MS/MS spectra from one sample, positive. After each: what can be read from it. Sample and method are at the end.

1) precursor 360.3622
93.071 6 C7H9+
119.084 71 C9H11+
135.116 6 C10H15+
143.104 7
150.003 3
206.099 5
222.001 3
229.008 5
236.890 7
240.265 16
241.272 4
242.295 5
270.091 3
273.103 3
285.938 7
303.175 5
309.175 5
312.915 5
318.101 7
324.351 6
327.125 3
333.124 7
335.949 4
345.202 5
346.688 6
360.362 100 C25H46N+ precursor
Annotation: The ion is C25H46N+. Confidence 0.96. RT = 540 s

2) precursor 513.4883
85.100 13 C6H13+
97.101 6 C7H13+
123.117 7 C9H15+
124.121 6
141.160 6
151.149 9
155.179 5 C11H23+
165.055 5
170.982 5
219.210 5 C16H27+
221.230 11
222.229 5
231.045 6
237.219 5 C16H29O+
239.236 70 C16H31O+
240.235 15
241.105 5
257.247 100 C16H33O2+
258.156 8
258.244 23
275.255 23 C16H35O3+
276.261 16
299.274 4
413.123 5
456.009 5
510.472 5
511.265 8
511.306 6
Annotation: The ion is C32H65O4+. Confidence 0.99. RT = 608 s

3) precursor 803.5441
142.099 8
173.984 11
184.073 7
240.180 9
300.773 6
301.136 30
344.900 10
409.815 4
410.214 7
413.266 100
413.674 6
414.079 4
414.266 18
414.289 19
415.276 7
431.270 5
432.254 5
469.724 7
480.985 7
491.345 8 C31H48NaO3+
491.375 6 C30H51O5+
508.866 8
586.735 7
628.644 6
640.283 6
648.980 6
673.527 6
756.754 8
Annotation: The ion is C48H76NaO8+. Confidence 0.97. RT = 694 s

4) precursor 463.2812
183.041 11 C5H12O5P+
201.050 9 C5H14O6P+
337.222 4
337.272 100 C21H37O3+
338.278 26
339.266 4
364.921 3
Annotation: C23H44O7P+; most likely C23H43O7P as [M+H]+. No structure assigned. Confidence 0.95. RT = 478 s.
Structure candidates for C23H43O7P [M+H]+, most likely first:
- CCCCCC=CCC=CCCCCCCCC(=O)OCC(O)COP(=O)(O)OCC (0.50)
- CCCCCC=CCC=CCCCCCCCC(=O)OCC(O)COP(=O)(OC)OC (in silico) (0.04)
- CCCCCC=CCC=CCCCCCCCC(=O)OC(CO)COP(=O)(O)OCC (in silico) (0.03)
- other (0.43)

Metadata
Source: Citrus sinensis
Acquired on: maXis 4G
Preparation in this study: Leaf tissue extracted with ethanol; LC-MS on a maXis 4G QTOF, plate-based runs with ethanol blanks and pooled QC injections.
Sample: strain: Valencia orange; extract: ethanol; material: leaf
Dataset: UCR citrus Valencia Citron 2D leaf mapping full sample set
